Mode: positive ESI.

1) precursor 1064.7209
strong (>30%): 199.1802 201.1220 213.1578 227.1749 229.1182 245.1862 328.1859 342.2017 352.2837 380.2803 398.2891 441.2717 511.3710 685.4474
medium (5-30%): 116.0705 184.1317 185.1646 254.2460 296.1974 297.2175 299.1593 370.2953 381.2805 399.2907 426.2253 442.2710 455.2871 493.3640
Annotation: Ion C55H98N7O13+, likely [M+H]+ of C55H97N7O13; structure open. Class: Peptidomimetics. (p = 0.84). Elutes at 8.3 min.
Peaks: 352.2837 C21H38NO3+ | 254.2460 C16H32NO+ | 245.1862 C12H25N2O3+ | 227.1749 C12H23N2O2+ | 213.1578 C11H21N2O2+ | 201.1220 C9H17N2O3+ | 199.1802 C11H23N2O+ | 185.1646 C10H21N2O+ | 184.1317 C10H18NO2+ | 116.0705 C5H10NO2+
Structure candidates for C55H97N7O13 [M+H]+, most likely first: CC(C)CCCCCCCCCCCC1CC(=O)NC(CCC(=O)O)C(=O)NC(CC(C)C)C(=O)NC(CC(C)C)C(=O)NC(C(C)C)C(=O)NC(CC(=O)O)C(=O)NC(CC(C)C)C(=O)NC(CC(C)C)C(=O)O1 (in silico), p=5% | Daitocidin A2, CCCCCCCCCCCCCCC1CC(O)=NC(CCC(=O)O)C(O)=NC(CC(C)C)C(O)=NC(CC(C)C)C(O)=NC(CC(C)C)C(O)=NC(CC(=O)O)C(O)=NC(CC(C)C)C(O)=NC(C(C)C)C(=O)O1, p=5% | Pumilacidin D, CC(C)CCCCCCCCCCCC1CC(O)=NC(CCC(=O)O)C(O)=NC(CC(C)C)C(O)=NC(CC(C)C)C(O)=NC(CC(C)C)C(O)=NC(CC(=O)O)C(O)=NC(CC(C)C)C(O)=NC(C(C)C)C(=O)O1, p=5% | none of these, p=85%

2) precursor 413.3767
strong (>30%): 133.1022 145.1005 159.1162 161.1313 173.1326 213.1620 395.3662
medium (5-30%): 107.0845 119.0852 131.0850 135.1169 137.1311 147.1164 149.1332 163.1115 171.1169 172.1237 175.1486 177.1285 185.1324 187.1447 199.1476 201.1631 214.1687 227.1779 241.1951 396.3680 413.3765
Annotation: Ion formula C29H49O+; adduct and structure open. Class: Steroids and steroid derivatives. (p = 0.99). Elutes at 8.5 min.
Peaks: 413.3765 precursor | 395.3662 C29H47+ | 241.1951 C18H25+ | 227.1779 C17H23+ | 213.1620 C16H21+ | 201.1631 C15H21+ | 199.1476 C15H19+ | 185.1324 C14H17+ | 175.1486 C13H19+ | 173.1326 C13H17+ | 171.1169 C13H15+ | 163.1115 C11H15O+ | 161.1313 C12H17+ | 159.1162 C12H15+ | 147.1164 C11H15+ | 145.1005 C11H13+ | 137.1311 C10H17+ | 135.1169 C10H15+ | 131.0850 C10H11+ | 119.0852 C9H11+ | 107.0845 C8H11+

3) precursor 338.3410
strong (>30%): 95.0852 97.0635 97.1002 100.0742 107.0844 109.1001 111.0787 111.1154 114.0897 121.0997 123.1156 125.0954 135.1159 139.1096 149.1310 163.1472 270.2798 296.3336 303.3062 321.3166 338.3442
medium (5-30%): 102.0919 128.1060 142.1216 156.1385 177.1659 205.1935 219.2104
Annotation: Tentative: FA 22:1 amide (C22H43NO, [M+H]+). The chain is known only by its carbons and double bonds. Elutes at 8.4 min.
Peaks: 163.1472 C12H19+ | 156.1385 C9H18NO+ | 149.1310 C11H17+ | 142.1216 C8H16NO+ | 135.1159 C10H15+ | 128.1060 C7H14NO+ | 125.0954 C8H13O+ | 123.1156 C9H15+ | 121.0997 C9H13+ | 114.0897 C6H12NO+ | 111.1154 C8H15+ | 109.1001 C8H13+ | 107.0844 C8H11+ | 100.0742 C5H10NO+ | 97.1002 C7H13+ | 95.0852 C7H11+

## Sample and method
Source: Actinomycetes
Project: T ISH SEVEN STRAIN MODELLING
